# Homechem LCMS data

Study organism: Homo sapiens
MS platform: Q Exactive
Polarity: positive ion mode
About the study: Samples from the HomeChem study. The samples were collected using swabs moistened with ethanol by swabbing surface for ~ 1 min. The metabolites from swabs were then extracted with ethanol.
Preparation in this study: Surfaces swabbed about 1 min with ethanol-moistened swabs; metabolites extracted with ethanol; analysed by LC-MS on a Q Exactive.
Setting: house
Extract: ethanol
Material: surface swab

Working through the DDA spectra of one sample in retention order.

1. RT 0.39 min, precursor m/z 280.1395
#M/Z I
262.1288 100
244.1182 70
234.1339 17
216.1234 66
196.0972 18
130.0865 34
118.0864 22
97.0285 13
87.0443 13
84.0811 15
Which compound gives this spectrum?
Ion C11H22NO7+, likely [M+H]+ of C11H21NO7; structure open. Class: Carboxylic acids and derivatives. Confidence 0.96.
Candidates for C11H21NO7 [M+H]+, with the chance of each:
- 15% N-(1-Deoxy-1-fructosyl)valine, CC(C)C(NCC1(O)OC(CO)C(O)C1O)C(=O)O
- 8% CC(C)C(NCC(=O)C(O)C(O)C(O)CO)C(=O)O
- 7% N-(1-deoxy-fructopyranos-1-yl)-valine betaine, CC(C)C(NCC1(O)OCC(O)C(O)C1O)C(=O)O
- 70% other
Peaks:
- 84.0811 C5H10N+ (C6H12O7 lost)
- 87.0443 C4H7O2+ (C7H15NO5 lost)
- 97.0285 C5H5O2+ (C6H17NO5 lost)
- 118.0864 C5H12NO2+ (C6H10O5 lost)
- 130.0865 C6H12NO2+ (C5H10O5 lost)
- 196.0972 C10H14NO3+ (CH8O4 lost)
- 216.1234 C10H18NO4+ (CH2O2 + H2O lost)
- 234.1339 C10H20NO5+ (CH2O2 lost)
- 244.1182 C11H18NO5+ (2 H2O lost)
- 262.1288 C11H20NO6+ (H2O lost)

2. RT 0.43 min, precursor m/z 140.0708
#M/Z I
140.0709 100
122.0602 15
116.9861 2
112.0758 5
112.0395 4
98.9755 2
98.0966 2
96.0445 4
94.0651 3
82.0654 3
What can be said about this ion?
Ion formula C7H10NO2+; adduct and structure open. Confidence 1.00.
Peaks:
- 82.0654 C5H8N+ (C2H2O2 lost)
- 94.0651 C6H8N+ (CH2O2 lost)
- 96.0445 C5H6NO+ (C2H4O lost)
- 112.0395 C5H6NO2+ (C2H4 lost)
- 112.0758 C6H10NO+ (CO lost)
- 122.0602 C7H8NO+ (H2O lost)
- 140.0709 precursor

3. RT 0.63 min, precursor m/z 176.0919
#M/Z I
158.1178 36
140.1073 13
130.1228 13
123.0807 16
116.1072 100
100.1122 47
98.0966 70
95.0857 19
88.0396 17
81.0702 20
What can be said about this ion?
Ion C7H14NO4+, likely [M+H]+ of C7H13NO4; structure open. Confidence 0.92.
Peaks:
- 81.0702 C6H9+ (CH5NO4 lost)
- 88.0396 C3H6NO2+ (C4H8O2 lost)
- 98.0966 C6H12N+ (CH2O4 lost)

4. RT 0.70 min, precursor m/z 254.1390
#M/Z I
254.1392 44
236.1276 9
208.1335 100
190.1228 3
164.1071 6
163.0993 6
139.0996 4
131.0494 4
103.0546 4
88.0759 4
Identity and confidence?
Ion C13H20NO4+, likely [M+H]+ of C13H19NO4; structure open. Class: Carboxylic acids and derivatives. Confidence 0.96.
Candidates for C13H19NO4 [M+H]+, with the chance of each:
- 39% 2-[bis(2-hydroxyethyl)amino]-3-phenylpropanoic acid, O=C(O)C(Cc1ccccc1)N(CCO)CCO
- 61% other
Peaks:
- 103.0546 C8H7+ (C5H13NO4 lost)
- 164.1071 C10H14NO+ (C3H6O3 lost)
- 208.1335 C12H18NO2+ (CH2O2 lost)
- 236.1276 C13H18NO3+ (H2O lost)
- 254.1392 precursor

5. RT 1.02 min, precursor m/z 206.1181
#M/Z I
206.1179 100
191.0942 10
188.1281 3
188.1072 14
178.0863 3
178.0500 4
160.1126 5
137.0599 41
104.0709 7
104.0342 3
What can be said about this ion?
Ion formula C12H16NO2+; adduct and structure open. Confidence 0.98.
Peaks:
- 104.0709 C4H10NO2+ (C8H6 lost)
- 137.0599 C8H9O2+ (C4H7N lost)
- 160.1126 C11H14N+ (CH2O2 lost)
- 178.0863 C10H12NO2+ (C2H4 lost)
- 188.1072 C12H14NO+ (H2O lost)
- 191.0942 C11H13NO2+•
- 206.1179 precursor

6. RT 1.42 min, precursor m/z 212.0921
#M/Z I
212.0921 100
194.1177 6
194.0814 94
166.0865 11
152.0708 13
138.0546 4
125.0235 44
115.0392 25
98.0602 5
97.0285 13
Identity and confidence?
Ion formula C10H14NO4+; adduct and structure open. Confidence 1.00.
Peaks:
- 97.0285 C5H5O2+ (C5H9NO2 lost)
- 98.0602 C5H8NO+ (C5H6O3 lost)
- 115.0392 C5H7O3+ (C5H7NO lost)
- 125.0235 C6H5O3+ (C4H9NO lost)
- 138.0546 C7H8NO2+ (C3H6O2 lost)
- 152.0708 C8H10NO2+ (C2H4O2 lost)
- 166.0865 C9H12NO2+ (CH2O2 lost)
- 194.0814 C10H12NO3+ (H2O lost)
- 212.0921 precursor

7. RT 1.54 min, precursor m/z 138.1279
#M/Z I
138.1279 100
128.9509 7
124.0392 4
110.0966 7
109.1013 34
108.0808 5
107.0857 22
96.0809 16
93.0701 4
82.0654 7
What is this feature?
Ion formula C9H16N+; adduct and structure open. Confidence 1.00.
Peaks:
- 82.0654 C5H8N+ (C4H8 lost)
- 93.0701 C7H9+ (C2H7N lost)
- 96.0809 C6H10N+ (C3H6 lost)
- 107.0857 C8H11+ (CH5N lost)
- 108.0808 C7H10N+ (C2H6 lost)
- 109.1013 C8H13+ (CH3N lost)
- 110.0966 C7H12N+ (C2H4 lost)
- 138.1279 precursor

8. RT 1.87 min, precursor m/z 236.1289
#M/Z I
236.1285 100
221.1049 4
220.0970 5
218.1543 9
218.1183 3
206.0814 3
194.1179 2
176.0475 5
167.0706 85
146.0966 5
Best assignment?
Ion formula C13H18NO3+; adduct and structure open. Confidence 0.98.
Peaks:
- 146.0966 C10H12N+ (C3H6O3 lost)
- 167.0706 C9H11O3+ (C4H7N lost)
- 220.0970 C12H14NO3+ (CH4 lost)
- 236.1285 precursor

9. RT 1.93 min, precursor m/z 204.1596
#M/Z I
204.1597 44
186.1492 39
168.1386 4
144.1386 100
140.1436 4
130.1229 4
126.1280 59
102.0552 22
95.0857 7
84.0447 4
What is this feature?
Ion formula C10H22NO3+; adduct and structure open. Class: Carboxylic acids and derivatives. Confidence 1.00.
Peaks:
- 84.0447 C4H6NO+ (C6H16O2 lost)
- 95.0857 C7H11+ (C3H11NO3 lost)
- 102.0552 C4H8NO2+ (C6H14O lost)
- 126.1280 C8H16N+ (C2H6O3 lost)
- 130.1229 C7H16NO+ (C3H6O2 lost)
- 144.1386 C8H18NO+ (C2H4O2 lost)
- 186.1492 C10H20NO2+ (H2O lost)
- 204.1597 precursor

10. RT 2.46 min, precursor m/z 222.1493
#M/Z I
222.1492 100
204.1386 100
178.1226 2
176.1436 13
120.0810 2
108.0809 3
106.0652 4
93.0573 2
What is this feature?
Ion formula C13H20NO2+; adduct and structure open. Confidence 1.00.
Peaks:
- 106.0652 C7H8N+ (C6H12O2 lost)
- 176.1436 C12H18N+ (CH2O2 lost)
- 204.1386 C13H18NO+ (H2O lost)
- 222.1492 precursor

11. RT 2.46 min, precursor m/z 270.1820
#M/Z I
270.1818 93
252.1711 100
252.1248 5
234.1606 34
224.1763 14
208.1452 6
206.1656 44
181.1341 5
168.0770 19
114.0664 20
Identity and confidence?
Ion C13H24N3O3+, likely [M+H]+ of C13H23N3O3; structure open. Confidence 0.97.
Peaks:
- 114.0664 C4H8N3O+ (C9H16O2 lost)
- 168.0770 C7H10N3O2+ (C6H14O lost)
- 181.1341 C10H17N2O+ (C3H7NO2 lost)
- 206.1656 C12H20N3+ (CH2O2 + H2O lost)
- 208.1452 C11H18N3O+ (C2H6O2 lost)
- 224.1763 C12H22N3O+ (CH2O2 lost)
- 234.1606 C13H20N3O+ (2 H2O lost)
- 252.1711 C13H22N3O2+ (H2O lost)
- 270.1818 precursor

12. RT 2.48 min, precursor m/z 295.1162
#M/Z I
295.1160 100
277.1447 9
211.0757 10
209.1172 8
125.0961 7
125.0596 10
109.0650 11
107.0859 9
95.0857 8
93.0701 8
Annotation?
Ion formula C13H20NaO6+; adduct and structure open. Another ion of the same compound would help confirm this. Confidence 0.95.
Peaks:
- 93.0701 C7H9+
- 95.0857 C7H11+
- 107.0859 C8H11+ (C5H9NaO6 lost)
- 109.0650 C7H9O+ (C6H11NaO5 lost)
- 125.0596 C7H9O2+ (C6H11NaO4 lost)
- 209.1172 C12H17O3+ (CH3NaO3 lost)
- 295.1160 precursor
